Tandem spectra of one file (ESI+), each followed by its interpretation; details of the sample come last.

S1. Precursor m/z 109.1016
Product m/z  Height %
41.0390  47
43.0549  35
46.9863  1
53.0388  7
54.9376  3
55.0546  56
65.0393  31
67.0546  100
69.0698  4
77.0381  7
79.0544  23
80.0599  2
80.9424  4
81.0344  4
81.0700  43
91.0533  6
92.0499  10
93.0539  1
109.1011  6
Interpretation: Composition C8H13+; not identified further.
Fragment ions: 109.1011: C8H13+ (precursor); 81.0700: C6H9+; 79.0544: C6H7+; 69.0698: C5H9+; 67.0546: C5H7+; 65.0393: C5H5+; 55.0546: C4H7+; 53.0388: C4H5+; 43.0549: C3H7+; 41.0390: C3H5+

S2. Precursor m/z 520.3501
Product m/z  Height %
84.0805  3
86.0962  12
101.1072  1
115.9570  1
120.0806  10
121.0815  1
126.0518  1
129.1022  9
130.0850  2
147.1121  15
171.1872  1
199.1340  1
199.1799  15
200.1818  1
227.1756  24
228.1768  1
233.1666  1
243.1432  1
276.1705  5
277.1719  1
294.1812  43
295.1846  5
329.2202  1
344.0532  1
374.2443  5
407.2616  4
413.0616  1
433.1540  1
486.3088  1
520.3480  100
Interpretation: Formula only (level 4): C27H45N5O5, [M+H]+.
Fragment ions: 520.3480: C27H46N5O5+ (precursor); 407.2616: C21H35N4O4+; 294.1812: C15H24N3O3+; 276.1705: C15H22N3O2+; 227.1756: C12H23N2O2+; 199.1799: C11H23N2O+; 147.1121: C6H15N2O2+; 129.1022: C6H13N2O+; 120.0806: C8H10N+; 86.0962: C5H12N+; 84.0805: C5H10N+

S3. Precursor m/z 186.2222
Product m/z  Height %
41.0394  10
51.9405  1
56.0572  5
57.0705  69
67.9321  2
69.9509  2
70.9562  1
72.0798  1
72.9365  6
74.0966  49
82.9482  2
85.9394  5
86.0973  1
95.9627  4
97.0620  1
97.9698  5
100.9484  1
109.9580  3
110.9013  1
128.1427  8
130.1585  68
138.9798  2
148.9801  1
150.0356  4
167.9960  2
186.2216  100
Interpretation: Composition C12H28N+; not identified further. Class: Organonitrogen compounds.
Fragment ions: 186.2216: C12H28N+ (precursor); 130.1585: C8H20N+; 128.1427: C8H18N+; 74.0966: C4H12N+; 57.0705: C4H9+; 41.0394: C3H5+

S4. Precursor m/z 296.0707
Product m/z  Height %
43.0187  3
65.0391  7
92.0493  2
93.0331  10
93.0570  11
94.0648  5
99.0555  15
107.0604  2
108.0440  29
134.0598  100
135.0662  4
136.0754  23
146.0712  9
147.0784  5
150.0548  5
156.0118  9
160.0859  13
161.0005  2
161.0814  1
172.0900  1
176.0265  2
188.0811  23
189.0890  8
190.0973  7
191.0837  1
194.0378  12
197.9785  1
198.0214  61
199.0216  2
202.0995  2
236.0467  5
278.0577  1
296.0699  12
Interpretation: [M+H]+ of Acetyl-sulfamethoxazole (C12H13N3O4S); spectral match. CC(=O)Nc1ccc(S(=O)(=O)Nc2cc(C)on2)cc1. Compound class: Benzene and substituted derivatives.
Fragment ions: 296.0699: C12H14N3O4S+ (precursor); 236.0467: C10H10N3O2S+; 198.0214: C8H8NO3S+; 194.0378: C8H8N3OS+; 190.0973: C10H12N3O+; 188.0811: C10H10N3O+; 176.0265: C8H6N3S+; 161.0005: C4H5N2O3S+; 160.0859: C9H10N3+; 156.0118: C6H6NO2S+; 150.0548: C8H8NO2+; 146.0712: C8H8N3+; 136.0754: C8H10NO+; 134.0598: C8H8NO+; 108.0440: C6H6NO+; 107.0604: C6H7N2+; 99.0555: C4H7N2O+; 94.0648: C6H8N+; 93.0331: C6H5O+; 92.0493: C6H6N+; 65.0391: C5H5+

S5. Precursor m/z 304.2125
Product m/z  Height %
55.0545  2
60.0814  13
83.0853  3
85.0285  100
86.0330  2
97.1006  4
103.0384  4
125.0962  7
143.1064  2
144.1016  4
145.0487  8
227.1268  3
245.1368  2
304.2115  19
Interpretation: Fragments are those of a acylcarnitine. Mass fits CAR 8:0;O, C15H29NO5, as [M+H]+.
Fragment ions: 304.2115: C15H30NO5+ (precursor); 145.0487: C6H9O4+; 144.1016: C7H14NO2+; 125.0962: C8H13O+; 103.0384: C4H7O3+; 85.0285: C4H5O2+; 60.0814: C3H10N+

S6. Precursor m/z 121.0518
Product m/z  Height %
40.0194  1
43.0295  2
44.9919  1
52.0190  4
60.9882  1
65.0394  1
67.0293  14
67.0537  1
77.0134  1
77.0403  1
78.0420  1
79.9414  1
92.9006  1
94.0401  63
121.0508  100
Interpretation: Purine, C5H4N4, [M+H]+, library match (level 2). SMILES c1ncc2nc[nH]c2n1. Compound class: Organoheterocyclic compounds / Imidazopyrimidines.
Fragment ions: 121.0508: C5H5N4+ (precursor); 94.0401: C4H4N3+; 77.0134: C4HN2+; 67.0293: C3H3N2+; 52.0190: C3H2N+; 40.0194: C2H2N+

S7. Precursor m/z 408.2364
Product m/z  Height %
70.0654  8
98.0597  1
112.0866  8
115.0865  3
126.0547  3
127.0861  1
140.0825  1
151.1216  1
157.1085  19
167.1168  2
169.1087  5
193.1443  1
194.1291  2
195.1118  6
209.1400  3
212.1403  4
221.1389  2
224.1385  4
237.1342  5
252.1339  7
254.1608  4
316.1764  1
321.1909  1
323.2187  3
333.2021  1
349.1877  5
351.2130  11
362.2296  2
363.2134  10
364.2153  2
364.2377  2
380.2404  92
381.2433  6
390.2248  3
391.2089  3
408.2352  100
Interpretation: C18H30N7O4+; most likely C18H29N7O4 as [M+H]+. No structure assigned. Class: Carboxylic acids and derivatives.
Structure candidates for C18H29N7O4 [M+H]+, most likely first: N=C(N)NCCCC1NC(=O)C2CCCN2C(=O)C2CCCN2C(=O)CNC1=O (in silico): 0.14; N=C(N)NCCCC1NC(=O)CNC(=O)C2CCCN2C(=O)C2CCCN2C1=O (in silico): 0.05; not listed: 0.81
Fragment ions: 408.2352: C18H30N7O4+ (precursor); 380.2404: C17H30N7O3+; 363.2134: C17H27N6O3+; 351.2130: C16H27N6O3+; 349.1877: C17H25N4O4+; 254.1608: C11H20N5O2+; 252.1339: C12H18N3O3+; 237.1342: C11H17N4O2+; 224.1385: C11H18N3O2+; 195.1118: C10H15N2O2+; 169.1087: C7H13N4O+; 157.1085: C6H13N4O+; 112.0866: C5H10N3+; 70.0654: C4H8N+

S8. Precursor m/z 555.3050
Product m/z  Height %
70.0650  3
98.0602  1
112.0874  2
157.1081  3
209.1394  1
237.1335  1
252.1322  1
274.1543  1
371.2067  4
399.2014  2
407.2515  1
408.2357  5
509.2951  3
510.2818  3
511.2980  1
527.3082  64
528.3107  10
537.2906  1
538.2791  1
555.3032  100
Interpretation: C27H39N8O5+; most likely C27H38N8O5 as [M+H]+. No structure assigned. Class: Carboxylic acids and derivatives.
Structure candidates for C27H38N8O5 [M+H]+, most likely first: N=C(N)NCCCC1NC(=O)C(Cc2ccccc2)NC(=O)CNC(=O)C2CCCN2C(=O)C2CCCN2C1=O (in silico): 0.07; N=C(N)NCCCC1NC(=O)C2CCCN2C(=O)C(Cc2ccccc2)NC(=O)CNC(=O)C2CCCN2C1=O (in silico): 0.05; N=C(N)NCCCC1NC(=O)C2CCCN2C(=O)CNC(=O)C2CCCN2C(=O)C(Cc2ccccc2)NC1=O (in silico): 0.03; not listed: 0.85
Fragment ions: 555.3032: C27H39N8O5+ (precursor); 527.3082: C26H39N8O4+; 510.2818: C26H36N7O4+; 157.1081: C6H13N4O+; 70.0650: C4H8N+

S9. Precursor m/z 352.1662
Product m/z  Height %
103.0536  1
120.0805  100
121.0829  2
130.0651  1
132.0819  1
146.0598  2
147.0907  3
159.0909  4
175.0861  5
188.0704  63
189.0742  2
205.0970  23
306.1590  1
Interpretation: H-phe-trp-oh, C20H21N3O3, [M+H]+, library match (level 2). SMILES NC(Cc1ccccc1)C(=O)NC(Cc1c[nH]c2ccccc12)C(=O)O. Class: Organic acids and derivatives > Carboxylic acids and derivatives.
Fragment ions: 306.1590: C19H20N3O+; 205.0970: C11H13N2O2+; 188.0704: C11H10NO2+; 175.0861: C10H11N2O+; 159.0909: C10H11N2+ tryptophan immonium; 146.0598: C9H8NO+; 130.0651: C9H8N+ indolylmethyl (quinolinium); 120.0805: C8H10N+ phenylalanine immonium; 103.0536: C8H7+

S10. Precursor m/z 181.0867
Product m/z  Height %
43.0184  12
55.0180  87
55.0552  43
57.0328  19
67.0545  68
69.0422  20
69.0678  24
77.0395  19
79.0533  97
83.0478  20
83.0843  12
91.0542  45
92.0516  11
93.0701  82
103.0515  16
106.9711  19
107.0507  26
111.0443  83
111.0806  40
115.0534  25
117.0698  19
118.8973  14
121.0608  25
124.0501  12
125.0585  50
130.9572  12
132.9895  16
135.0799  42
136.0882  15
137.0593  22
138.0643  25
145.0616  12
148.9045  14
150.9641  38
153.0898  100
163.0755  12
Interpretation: Composition C10H13O3+; not identified further.
Fragment ions: 163.0755: C10H11O2+; 153.0898: C9H13O2+; 137.0593: C8H9O2+; 135.0799: C9H11O+; 125.0585: C7H9O2+; 117.0698: C9H9+; 115.0534: C9H7+; 111.0806: C7H11O+; 111.0443: C6H7O2+; 93.0701: C7H9+; 91.0542: C7H7+; 83.0843: C6H11+; 83.0478: C5H7O+; 79.0533: C6H7+; 77.0395: C6H5+; 67.0545: C5H7+; 57.0328: C3H5O+; 55.0552: C4H7+; 55.0180: C3H3O+; 43.0184: C2H3O+

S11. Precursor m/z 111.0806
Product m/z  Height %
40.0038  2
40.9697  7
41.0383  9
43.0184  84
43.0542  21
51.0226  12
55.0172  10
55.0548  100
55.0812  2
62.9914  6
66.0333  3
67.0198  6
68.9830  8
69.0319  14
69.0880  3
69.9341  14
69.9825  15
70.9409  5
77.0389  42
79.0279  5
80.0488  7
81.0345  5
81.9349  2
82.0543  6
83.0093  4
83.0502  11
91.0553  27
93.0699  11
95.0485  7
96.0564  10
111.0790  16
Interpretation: Composition C7H11O+; not identified further.
Fragment ions: 111.0790: C7H11O+ (precursor); 95.0485: C6H7O+; 93.0699: C7H9+; 83.0502: C5H7O+; 81.0345: C5H5O+; 77.0389: C6H5+; 69.0319: C4H5O+; 55.0548: C4H7+; 55.0172: C3H3O+; 51.0226: C4H3+; 43.0542: C3H7+; 43.0184: C2H3O+; 41.0383: C3H5+

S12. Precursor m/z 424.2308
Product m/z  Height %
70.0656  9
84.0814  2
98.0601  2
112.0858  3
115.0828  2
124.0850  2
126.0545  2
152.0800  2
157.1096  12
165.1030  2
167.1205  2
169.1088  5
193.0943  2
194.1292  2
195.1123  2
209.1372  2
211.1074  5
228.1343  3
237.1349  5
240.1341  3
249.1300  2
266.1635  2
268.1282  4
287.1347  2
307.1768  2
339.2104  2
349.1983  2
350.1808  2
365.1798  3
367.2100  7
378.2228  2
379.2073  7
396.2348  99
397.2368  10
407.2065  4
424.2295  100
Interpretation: C18H30N7O5+; most likely C18H29N7O5 as [M+H]+. No structure assigned. Class: Carboxylic acids and derivatives.
Structure candidates for C18H29N7O5 [M+H]+, most likely first: N=C(N)NCCCC1NC(=O)C2CCCN2C(=O)C2CC(O)CN2C(=O)CNC1=O (in silico): 0.18; N=C(N)NCCCC1NC(=O)C2CC(O)CN2C(=O)CNC(=O)C2CCCN2C1=O (in silico): 0.04; not listed: 0.78
Fragment ions: 424.2295: C18H30N7O5+ (precursor); 407.2065: C18H27N6O5+; 396.2348: C17H30N7O4+; 379.2073: C17H27N6O4+; 367.2100: C16H27N6O4+; 268.1282: C12H18N3O4+; 237.1349: C11H17N4O2+; 211.1074: C10H15N2O3+; 169.1088: C7H13N4O+; 70.0656: C4H8N+

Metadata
Species: Homo sapiens
Instrument: 6545 Q-TOF LC/MS
Dose: 25 uL injection
Project: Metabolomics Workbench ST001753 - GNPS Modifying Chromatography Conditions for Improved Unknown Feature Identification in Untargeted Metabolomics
Tags: GNPS
